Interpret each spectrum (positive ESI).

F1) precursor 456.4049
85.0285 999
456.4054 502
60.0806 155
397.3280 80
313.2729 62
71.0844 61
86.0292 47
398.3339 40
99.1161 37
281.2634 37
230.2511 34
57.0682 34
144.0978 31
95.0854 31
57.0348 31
Level 3: CAR 20:0 | C27H53NO4 | [M+H]+. The spectrum gives chain length, not branching or attachment site. Elutes at 18.5 min.
Annotated peaks: 456.4054 C27H54NO4+ precursor; 313.2729 C19H37O3+; 85.0285 C4H5O2+; 71.0844 C5H11+; 60.0806 C3H10N+

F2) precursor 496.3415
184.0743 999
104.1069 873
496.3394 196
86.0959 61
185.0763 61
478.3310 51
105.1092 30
Level 3: LPC 16:0 | C24H50NO7P | [M+H]+. Elutes at 18.9 min.
Annotated peaks: 496.3394 C24H51NO7P+ precursor; 478.3310 C24H49NO6P+ (H2O lost); 184.0743 C12H10NO+; 104.1069 C5H14NO+; 86.0959 C5H12N+

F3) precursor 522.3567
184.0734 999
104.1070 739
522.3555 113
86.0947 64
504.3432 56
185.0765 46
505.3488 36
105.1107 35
Fragments are those of a lysophosphatidylcholine. Mass fits LPC 18:1, C26H52NO7P, as [M+H]+. Double-bond position and branching are not determined. Elutes at 18.8 min.
Annotated peaks: 522.3555 C26H53NO7P+ precursor; 504.3432 C26H51NO6P+ (H2O lost); 184.0734 C5H15NO4P+; 104.1070 C5H14NO+

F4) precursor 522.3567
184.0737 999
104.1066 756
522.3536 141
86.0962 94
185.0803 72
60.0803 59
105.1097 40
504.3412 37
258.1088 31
Fragments are those of a lysophosphatidylcholine. Mass fits LPC 18:1, C26H52NO7P, as [M+H]+. Elutes at 18.8 min.
Annotated peaks: 522.3536 C26H53NO7P+ precursor; 185.0803 C9H13O4+; 184.0737 C5H15NO4P+; 104.1066 C5H14NO+; 86.0962 C5H12N+; 60.0803 C3H10N+

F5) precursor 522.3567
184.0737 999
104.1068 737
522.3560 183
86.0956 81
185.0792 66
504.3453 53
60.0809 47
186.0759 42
Fragments are those of a lysophosphatidylcholine. Mass fits LPC 18:1, C26H52NO7P, as [M+H]+. Elutes at 19.3 min.
Annotated peaks: 522.3560 C26H53NO7P+ precursor; 504.3453 C26H51NO6P+ (H2O lost); 184.0737 C5H15NO4P+; 104.1068 C5H14NO+; 86.0956 C5H12N+; 60.0809 C3H10N+

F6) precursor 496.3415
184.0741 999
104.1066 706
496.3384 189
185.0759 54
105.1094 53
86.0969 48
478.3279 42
Lipid: LPC 16:0 (C24H50NO7P, [M+H]+). Elutes at 18.4 min.
Annotated peaks: 496.3384 C24H51NO7P+ precursor; 478.3279 C24H49NO6P+ (H2O lost); 184.0741 C5H15NO4P+; 104.1066 C5H14NO+; 86.0969 C5H12N+

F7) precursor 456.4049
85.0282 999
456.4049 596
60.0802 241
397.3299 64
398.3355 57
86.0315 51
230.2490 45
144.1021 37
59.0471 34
CAR 20:0, C27H53NO4, [M+H]+; acylcarnitine by its class-specific fragments. Elutes at 19.0 min.
Annotated peaks: 456.4049 C27H54NO4+ precursor; 397.3299 C24H45O4+ (C3H9N lost); 85.0282 C4H5O2+; 60.0802 C3H10N+

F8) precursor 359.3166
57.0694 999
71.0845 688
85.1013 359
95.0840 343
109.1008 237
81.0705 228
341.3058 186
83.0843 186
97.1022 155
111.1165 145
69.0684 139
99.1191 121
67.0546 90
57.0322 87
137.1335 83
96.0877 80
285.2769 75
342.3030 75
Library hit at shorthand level: MG 18:0 | C21H42O4 | [M+H]+. Compound class: monoacylglycerol. Elutes at 18.8 min.
Annotated peaks: 341.3058 C21H41O3+ (H2O lost); 285.2769 C18H37O2+ (C3H6O2 lost); 111.1165 C8H15+; 109.1008 C8H13+; 85.1013 C6H13+; 81.0705 C6H9+; 71.0845 C5H11+; 67.0546 C5H7+; 57.0694 C4H9+

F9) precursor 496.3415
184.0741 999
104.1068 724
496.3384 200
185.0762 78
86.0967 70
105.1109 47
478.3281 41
Lipid: LPC 16:0 (C24H50NO7P, [M+H]+). Branching and the place of the chain on the backbone are not determined. Elutes at 18.9 min.
Annotated peaks: 496.3384 C24H51NO7P+ precursor; 478.3281 C24H49NO6P+ (H2O lost); 184.0741 C5H15NO4P+; 104.1068 C5H14NO+; 86.0967 C5H12N+

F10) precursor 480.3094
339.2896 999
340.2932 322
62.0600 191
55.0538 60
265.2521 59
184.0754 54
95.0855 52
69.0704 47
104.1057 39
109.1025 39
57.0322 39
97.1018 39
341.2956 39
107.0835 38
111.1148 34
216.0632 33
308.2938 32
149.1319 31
Ion formula C23H47NO7P+; adduct and structure open. Likely class: Glycerophospholipids. Elutes at 18.5 min.
Annotated peaks: 339.2896 C21H39O3+; 265.2521 C18H33O+; 184.0754 C12H10NO+; 95.0855 C7H11+; 69.0704 C5H9+; 62.0600 C2H8NO+; 55.0538 C4H7+

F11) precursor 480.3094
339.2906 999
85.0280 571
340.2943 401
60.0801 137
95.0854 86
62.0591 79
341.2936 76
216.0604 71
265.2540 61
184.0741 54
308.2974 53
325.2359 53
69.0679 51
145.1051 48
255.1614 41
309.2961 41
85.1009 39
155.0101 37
Ion formula C23H47NO7P+; adduct and structure open. Likely class: Glycerophospholipids. Elutes at 19.0 min.
Annotated peaks: 339.2906 C21H39O3+; 325.2359 C19H33O4+; 184.0741 C5H15NO4P+; 95.0854 C7H11+; 85.0280 C4H5O2+; 62.0591 C2H8NO+; 60.0801 C3H10N+

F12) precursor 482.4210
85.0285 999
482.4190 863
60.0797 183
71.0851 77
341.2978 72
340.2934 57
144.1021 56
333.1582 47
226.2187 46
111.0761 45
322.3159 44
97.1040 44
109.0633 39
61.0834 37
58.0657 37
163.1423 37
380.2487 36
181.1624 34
Lipid: CAR 22:1 (C29H55NO4, [M+H]+). Elutes at 18.8 min.
Annotated peaks: 482.4190 C29H56NO4+ precursor; 144.1021 C7H14NO2+; 85.0285 C4H5O2+; 71.0851 C5H11+

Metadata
Study organism: Homo sapiens
MS platform: 6545 Q-TOF LC/MS
Study: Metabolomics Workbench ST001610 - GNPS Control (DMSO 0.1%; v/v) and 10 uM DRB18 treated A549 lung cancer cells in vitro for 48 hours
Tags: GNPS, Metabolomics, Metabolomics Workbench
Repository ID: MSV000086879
